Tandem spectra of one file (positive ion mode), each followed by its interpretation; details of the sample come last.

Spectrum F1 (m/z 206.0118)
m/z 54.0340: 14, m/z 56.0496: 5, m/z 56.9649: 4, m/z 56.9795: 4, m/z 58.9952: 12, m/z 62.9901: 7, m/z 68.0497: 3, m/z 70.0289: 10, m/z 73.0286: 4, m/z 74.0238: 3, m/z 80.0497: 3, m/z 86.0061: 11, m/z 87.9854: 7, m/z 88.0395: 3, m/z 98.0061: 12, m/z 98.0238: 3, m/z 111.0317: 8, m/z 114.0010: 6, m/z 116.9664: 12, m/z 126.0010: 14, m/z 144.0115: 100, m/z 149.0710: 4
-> C6H8NO5S+; most likely C6H7NO5S as [M+H]+. No structure assigned. (p = 0.81). Energy setting: 60.
Peaks: 144.0115 C5H6NO2S+ (CH2O3 lost); 126.0010 C5H4NOS+ (CH4O4 lost); 114.0010 C4H4NOS+ (C2H4O4 lost); 98.0061 C4H4NS+; 87.9854 C2H2NOS+; 86.0061 C3H4NS+; 73.0286 C3H5O2+; 70.0289 C3H4NO+; 62.9901 CH3OS+; 58.9952 C2H3S+; 56.9795 C2HS+; 56.0496 C3H6N+; 54.0340 C3H4N+

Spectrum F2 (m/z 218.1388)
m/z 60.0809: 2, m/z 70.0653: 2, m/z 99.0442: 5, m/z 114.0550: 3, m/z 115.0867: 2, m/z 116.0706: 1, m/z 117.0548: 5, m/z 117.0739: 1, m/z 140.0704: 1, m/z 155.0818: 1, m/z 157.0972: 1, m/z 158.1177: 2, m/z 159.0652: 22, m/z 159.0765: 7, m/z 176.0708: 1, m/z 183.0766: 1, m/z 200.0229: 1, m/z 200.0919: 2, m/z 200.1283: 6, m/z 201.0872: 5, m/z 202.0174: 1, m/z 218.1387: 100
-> The ion is C10H20NO4+. (p = 0.99). Energy setting: 15.
Peaks: 218.1387 C10H20NO4+ precursor; 200.1283 C10H18NO3+ (H2O lost); 159.0652 C7H11O4+ (C3H9N lost); 158.1177 C8H16NO2+ (C2H4O2 lost); 117.0548 C5H9O3+; 116.0706 C5H10NO2+; 114.0550 C5H8NO2+; 99.0442 C5H7O2+; 70.0653 C4H8N+; 60.0809 C3H10N+

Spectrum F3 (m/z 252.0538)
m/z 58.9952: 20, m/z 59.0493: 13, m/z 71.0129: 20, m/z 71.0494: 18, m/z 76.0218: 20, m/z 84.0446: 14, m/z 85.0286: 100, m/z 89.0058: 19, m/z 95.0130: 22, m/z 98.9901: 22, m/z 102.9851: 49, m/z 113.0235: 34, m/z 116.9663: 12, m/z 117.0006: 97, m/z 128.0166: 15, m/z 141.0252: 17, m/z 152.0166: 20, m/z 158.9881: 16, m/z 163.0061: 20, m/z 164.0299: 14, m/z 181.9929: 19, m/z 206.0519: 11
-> C8H14NO6S+; most likely C8H13NO6S as [M+H]+. No structure assigned. (p = 0.90). Energy setting: 50.
Ranked candidates for C8H13NO6S [M+H]+: 3-[(2R)-2-amino-2-carboxyethyl]sulfanylpentanedioic acid, NC(CSC(CC(=O)O)CC(=O)O)C(=O)O (0.27); 2-[(2R)-2-amino-2-carboxyethyl]sulfanylpentanedioic acid, NC(CSC(CCC(=O)O)C(=O)O)C(=O)O (0.07); something else (0.66)
Peaks: 163.0061 C5H7O4S+ (C3H7NO2 lost); 152.0166 C7H6NOS+; 141.0252 C6H7NOS+•; 128.0166 C5H6NOS+; 117.0006 C4H5O2S+; 113.0235 C5H5O3+; 102.9851 C3H3O2S+; 98.9901 C4H3OS+; 95.0130 C5H3O2+; 89.0058 C3H5OS+; 85.0286 C4H5O2+; 84.0446 C4H6NO+; 76.0218 C2H6NS+; 71.0494 C4H7O+; 71.0129 C3H3O2+; 59.0493 C3H7O+; 58.9952 C2H3S+

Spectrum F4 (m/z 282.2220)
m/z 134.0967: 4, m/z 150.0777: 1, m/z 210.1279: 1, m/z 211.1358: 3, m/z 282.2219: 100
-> The ion is C20H28N+. (p = 0.99). Energy setting: 30.
Peaks: 282.2219 C20H28N+ precursor; 211.1358 C15H17N+•; 210.1279 C15H16N+ (C5H12 lost); 134.0967 C9H12N+

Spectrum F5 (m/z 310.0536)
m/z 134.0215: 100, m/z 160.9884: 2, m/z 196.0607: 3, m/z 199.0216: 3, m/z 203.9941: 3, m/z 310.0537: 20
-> C11H13NNaO8+; most likely C11H13NO8 as [M+Na]+. No structure assigned. (p = 0.97). Energy setting: 20.
Peaks: 310.0537 C11H13NNaO8+ precursor; 134.0215 C5H5NNaO2+

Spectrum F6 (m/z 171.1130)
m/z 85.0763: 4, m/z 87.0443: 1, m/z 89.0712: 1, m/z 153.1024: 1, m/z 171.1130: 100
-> C8H15N2O2+; most likely C8H14N2O2 as [M+H]+. No structure assigned. (p = 0.91). Energy setting: 15.
Ranked candidates for C8H14N2O2 [M+H]+: 4-(3,4-dihydro-2H-pyrrol-5-ylamino)butanoic acid, O=C(O)CCCNC1=NCCC1 (0.24); 4-(2-iminopyrrolidin-1-yl)butanoic acid, N=C1CCCN1CCCC(=O)O (0.07); something else (0.69)
Peaks: 171.1130 C8H15N2O2+ precursor; 153.1024 C8H13N2O+ (H2O lost); 89.0712 C3H9N2O+ (C5H6O lost); 87.0443 C4H7O2+ (C4H8N2 lost); 85.0763 C4H9N2+ (C4H6O2 lost)

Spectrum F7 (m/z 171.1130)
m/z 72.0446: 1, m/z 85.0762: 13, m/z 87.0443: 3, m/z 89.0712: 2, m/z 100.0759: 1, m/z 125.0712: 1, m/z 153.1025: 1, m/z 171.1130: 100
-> The ion is C8H15N2O2+. (p = 1.00). Energy setting: 20.
Peaks: 171.1130 C8H15N2O2+ precursor; 153.1025 C8H13N2O+ (H2O lost); 125.0712 C6H9N2O+ (C2H6O lost); 100.0759 C5H10NO+ (C3H5NO lost); 89.0712 C3H9N2O+ (C5H6O lost); 87.0443 C4H7O2+ (C4H8N2 lost); 85.0762 C4H9N2+ (C4H6O2 lost); 72.0446 C3H6NO+ (C5H9NO lost)

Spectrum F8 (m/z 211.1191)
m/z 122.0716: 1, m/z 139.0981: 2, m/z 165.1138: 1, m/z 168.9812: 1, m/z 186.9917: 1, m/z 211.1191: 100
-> C9H15N4O2+; most likely C9H14N4O2 as [M+H]+. No structure assigned. (p = 0.92). Energy setting: 15.
Ranked candidates for C9H14N4O2 [M+H]+: Cc1nc(N)nc(NC(=O)C(C)O)c1C (in silico) (0.15); Cc1cnc(CN)nc1NC(=O)C(C)O (in silico) (0.04); something else (0.81)
Peaks: 211.1191 C9H15N4O2+ precursor; 165.1138 C8H13N4+ (CH2O2 lost); 139.0981 C6H11N4+ (C3H4O2 lost); 122.0716 C6H8N3+ (C3H7NO2 lost)

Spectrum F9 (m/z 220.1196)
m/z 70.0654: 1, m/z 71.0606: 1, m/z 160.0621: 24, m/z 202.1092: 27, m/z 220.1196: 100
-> C10H14N5O+; most likely C10H13N5O as [M+H]+. No structure assigned. (p = 0.94). Energy setting: 25.
Ranked candidates for C10H13N5O [M+H]+: Zeatin, CC(=CCNc1nc[nH]c2ncnc1-2)CO (0.32); something else (0.68)
Peaks: 220.1196 C10H14N5O+ precursor; 202.1092 C10H12N5+ (H2O lost); 160.0621 C7H6N5+ (C3H8O lost)

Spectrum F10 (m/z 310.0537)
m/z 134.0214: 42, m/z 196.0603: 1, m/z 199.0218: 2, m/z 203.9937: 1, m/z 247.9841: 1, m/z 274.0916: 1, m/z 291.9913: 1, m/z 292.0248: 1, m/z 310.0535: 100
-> C11H13NNaO8+; most likely C11H13NO8 as [M+Na]+. No structure assigned. (p = 0.97). Energy setting: 10.
Peaks: 310.0535 C11H13NNaO8+ precursor; 199.0218 C6H8NaO6+; 134.0214 C5H5NNaO2+

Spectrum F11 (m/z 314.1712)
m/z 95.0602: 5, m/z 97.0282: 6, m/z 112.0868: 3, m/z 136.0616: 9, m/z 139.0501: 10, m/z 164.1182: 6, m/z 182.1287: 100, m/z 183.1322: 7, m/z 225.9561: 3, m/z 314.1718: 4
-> C14H24N3O5+; most likely C14H23N3O5 as [M+H]+. No structure assigned. (p = 0.94). Energy setting: 25.
Peaks: 314.1718 C14H24N3O5+ precursor; 182.1287 C9H16N3O+; 164.1182 C9H14N3+; 139.0501 C6H7N2O2+; 136.0616 C4H10NO4+; 97.0282 C5H5O2+; 95.0602 C5H7N2+

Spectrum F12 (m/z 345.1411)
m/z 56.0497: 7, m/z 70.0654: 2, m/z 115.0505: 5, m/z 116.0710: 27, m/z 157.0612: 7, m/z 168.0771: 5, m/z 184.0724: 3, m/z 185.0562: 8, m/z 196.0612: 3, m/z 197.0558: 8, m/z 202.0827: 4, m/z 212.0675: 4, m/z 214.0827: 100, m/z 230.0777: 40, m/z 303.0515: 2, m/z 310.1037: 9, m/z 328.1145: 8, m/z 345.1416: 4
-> Formula only (level 4): C13H20N4O7, [M+H]+. Energy setting: 20.
Peaks: 345.1416 C13H21N4O7+ precursor; 328.1145 C13H18N3O7+ (NH3 lost); 310.1037 C13H16N3O6+ (H2O + NH3 lost); 230.0777 C8H12N3O5+; 214.0827 C8H12N3O4+; 202.0827 C7H12N3O4+; 197.0558 C8H9N2O4+; 185.0562 C7H9N2O4+; 168.0771 C7H10N3O2+; 157.0612 C6H9N2O3+; 116.0710 C5H10NO2+; 115.0505 C4H7N2O2+; 56.0497 C3H6N+

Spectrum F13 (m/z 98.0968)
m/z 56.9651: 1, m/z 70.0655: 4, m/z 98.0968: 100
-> The ion is C6H12N+. (p = 0.98). Energy setting: 10.
Peaks: 98.0968 C6H12N+ precursor; 70.0655 C4H8N+ (C2H4 lost)

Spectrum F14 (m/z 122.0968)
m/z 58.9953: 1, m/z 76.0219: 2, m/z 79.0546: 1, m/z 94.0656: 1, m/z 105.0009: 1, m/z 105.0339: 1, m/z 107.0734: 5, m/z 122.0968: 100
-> C8H12N+; most likely C8H11N as [M+H]+. No structure assigned. (p = 0.98). Energy setting: 20.
Ranked candidates for C8H11N [M+H]+: N,N-Dimethylaniline, CN(C)c1ccccc1 (0.26); 3,4-Dimethylaniline, Cc1ccc(N)cc1C (0.07); something else (0.67)
Peaks: 122.0968 C8H12N+ precursor; 107.0734 C7H9N+•; 94.0656 C6H8N+ (C2H4 lost); 79.0546 C6H7+ (C2H5N lost)

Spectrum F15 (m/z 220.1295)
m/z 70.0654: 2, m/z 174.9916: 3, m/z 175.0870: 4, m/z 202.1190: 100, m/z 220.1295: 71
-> C8H18N3O4+; most likely C8H17N3O4 as [M+H]+. No structure assigned. (p = 0.87). Energy setting: 10.
Peaks: 220.1295 C8H18N3O4+ precursor; 202.1190 C8H16N3O3+ (H2O lost)

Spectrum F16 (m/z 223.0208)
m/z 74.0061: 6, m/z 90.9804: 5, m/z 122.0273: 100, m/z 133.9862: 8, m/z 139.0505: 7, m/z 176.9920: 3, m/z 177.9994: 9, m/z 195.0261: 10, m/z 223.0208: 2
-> The ion is C6H11N2O3S2+. (p = 0.98). Energy setting: 20.
Peaks: 223.0208 C6H11N2O3S2+ precursor; 195.0261 C5H11N2O2S2+ (CO lost); 177.9994 C5H8NO2S2+ (CH3NO lost); 139.0505 C6H7N2O2+ (H4OS2 lost); 122.0273 C3H8NO2S+; 74.0061 C2H4NS+

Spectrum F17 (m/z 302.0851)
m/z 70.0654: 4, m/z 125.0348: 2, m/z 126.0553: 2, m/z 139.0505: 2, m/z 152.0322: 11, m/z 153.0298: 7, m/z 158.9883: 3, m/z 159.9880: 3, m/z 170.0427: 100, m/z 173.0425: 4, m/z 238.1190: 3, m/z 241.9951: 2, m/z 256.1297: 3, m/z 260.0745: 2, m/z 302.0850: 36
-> C10H17NNaO8+; most likely C10H17NO8 as [M+Na]+. No structure assigned. (p = 0.93). Energy setting: 25.
Peaks: 302.0850 C10H17NNaO8+ precursor; 170.0427 C5H9NNaO4+; 152.0322 C5H7NNaO3+

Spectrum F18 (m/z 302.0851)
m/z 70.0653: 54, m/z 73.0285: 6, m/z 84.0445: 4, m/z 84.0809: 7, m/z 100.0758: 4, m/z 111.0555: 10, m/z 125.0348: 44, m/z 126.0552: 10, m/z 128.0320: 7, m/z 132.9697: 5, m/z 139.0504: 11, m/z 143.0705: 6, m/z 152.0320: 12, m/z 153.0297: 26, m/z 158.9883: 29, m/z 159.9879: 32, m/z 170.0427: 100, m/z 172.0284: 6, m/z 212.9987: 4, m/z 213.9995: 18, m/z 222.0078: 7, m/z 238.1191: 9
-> C10H17NNaO8+; most likely C10H17NO8 as [M+Na]+. No structure assigned. (p = 0.96). Energy setting: 40.
Peaks: 170.0427 C5H9NNaO4+; 159.9879 C4H2NO6+; 152.0320 C5H7NNaO3+; 143.0705 C7H11O3+; 128.0320 C3H7NNaO3+; 126.0552 C6H8NO2+; 100.0758 C5H10NO+; 84.0809 C5H10N+; 84.0445 C4H6NO+; 73.0285 C3H5O2+; 70.0653 C4H8N+

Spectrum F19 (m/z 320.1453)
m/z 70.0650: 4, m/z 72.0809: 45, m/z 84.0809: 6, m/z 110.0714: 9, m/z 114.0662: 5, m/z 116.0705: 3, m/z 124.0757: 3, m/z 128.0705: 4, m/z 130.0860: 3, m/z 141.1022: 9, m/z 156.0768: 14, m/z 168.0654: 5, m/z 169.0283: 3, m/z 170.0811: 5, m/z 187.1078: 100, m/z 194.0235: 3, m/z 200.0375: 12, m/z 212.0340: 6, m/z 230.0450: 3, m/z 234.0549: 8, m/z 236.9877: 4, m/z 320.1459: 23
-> C12H22N3O7+; most likely C12H21N3O7 as [M+H]+. No structure assigned. (p = 0.82). Energy setting: 30.
Peaks: 320.1459 C12H22N3O7+ precursor; 187.1078 C8H15N2O3+; 170.0811 C8H12NO3+; 168.0654 C8H10NO3+; 156.0768 C6H10N3O2+; 141.1022 C7H13N2O+; 128.0705 C6H10NO2+; 114.0662 C4H8N3O+; 110.0714 C5H8N3+; 84.0809 C5H10N+; 72.0809 C4H10N+

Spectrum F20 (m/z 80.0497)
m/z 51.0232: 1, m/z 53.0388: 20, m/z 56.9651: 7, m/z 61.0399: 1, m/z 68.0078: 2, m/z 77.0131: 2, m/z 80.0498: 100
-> The ion is C5H6N+. May be an in-source fragment. (p = 0.91). Energy setting: 30.
Peaks: 80.0498 C5H6N+ precursor; 53.0388 C4H5+ (HCN lost); 51.0232 C4H3+ (CH3N lost)

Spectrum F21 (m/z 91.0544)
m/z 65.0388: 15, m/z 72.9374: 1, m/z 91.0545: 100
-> The ion is C7H7+. (p = 0.98). Energy setting: 20.
Peaks: 91.0545 C7H7+ precursor; 65.0388 C5H5+ (C2H2 lost)

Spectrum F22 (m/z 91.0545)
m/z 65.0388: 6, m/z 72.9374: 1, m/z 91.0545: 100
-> The ion is C7H7+. (p = 0.98). Energy setting: 15.
Peaks: 91.0545 C7H7+ precursor; 65.0388 C5H5+ (C2H2 lost)

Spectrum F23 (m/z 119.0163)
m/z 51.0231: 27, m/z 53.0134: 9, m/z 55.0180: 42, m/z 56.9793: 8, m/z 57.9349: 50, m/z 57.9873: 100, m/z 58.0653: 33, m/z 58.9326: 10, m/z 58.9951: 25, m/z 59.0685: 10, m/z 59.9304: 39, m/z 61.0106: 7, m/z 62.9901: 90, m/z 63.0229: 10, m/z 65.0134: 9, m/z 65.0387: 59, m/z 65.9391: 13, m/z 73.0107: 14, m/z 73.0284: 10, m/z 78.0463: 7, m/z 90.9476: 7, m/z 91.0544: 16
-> C4H7O2S+; most likely C4H6O2S as [M+H]+. No structure assigned. (p = 0.92). Energy setting: 80.
Peaks: 73.0284 C3H5O2+ (CH2S lost); 73.0107 C3H5S+ (CH2O2 lost); 62.9901 CH3OS+ (C3H4O lost); 61.0106 C2H5S+ (C2H2O2 lost); 58.9951 C2H3S+ (C2H4O2 lost); 56.9793 C2HS+ (C2H6O2 lost); 55.0180 C3H3O+ (CH4OS lost); 51.0231 C4H3+ (H4O2S lost)

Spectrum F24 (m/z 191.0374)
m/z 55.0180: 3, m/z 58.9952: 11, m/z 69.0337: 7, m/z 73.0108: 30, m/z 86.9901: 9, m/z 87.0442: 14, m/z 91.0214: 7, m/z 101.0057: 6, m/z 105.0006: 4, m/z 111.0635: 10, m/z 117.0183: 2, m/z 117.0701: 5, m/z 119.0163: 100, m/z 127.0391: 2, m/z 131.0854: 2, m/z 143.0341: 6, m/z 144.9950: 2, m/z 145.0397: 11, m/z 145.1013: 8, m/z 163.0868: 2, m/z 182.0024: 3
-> The ion is C7H11O4S+. (p = 0.97). Energy setting: 25.
Ranked candidates for C7H12O5S [M+H-H2O]+: O=C(O)CCCS(=O)CCC(=O)O (in silico) (0.12); something else (0.88)
Peaks: 143.0341 C6H7O4+ (CH4S lost); 119.0163 C4H7O2S+ (C3H4O2 lost); 105.0006 C3H5O2S+ (C4H6O2 lost); 101.0057 C4H5OS+ (C3H6O3 lost); 91.0214 C3H7OS+; 87.0442 C4H7O2+; 86.9901 C3H3OS+; 73.0108 C3H5S+; 69.0337 C4H5O+; 58.9952 C2H3S+

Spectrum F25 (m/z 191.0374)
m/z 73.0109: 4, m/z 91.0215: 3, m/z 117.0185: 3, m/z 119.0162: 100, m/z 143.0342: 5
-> The ion is C7H11O4S+. (p = 1.00). Energy setting: 20.
Peaks: 143.0342 C6H7O4+ (CH4S lost); 119.0162 C4H7O2S+ (C3H4O2 lost); 73.0109 C3H5S+

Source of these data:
Source given for the study: Homo sapiens
Dataset: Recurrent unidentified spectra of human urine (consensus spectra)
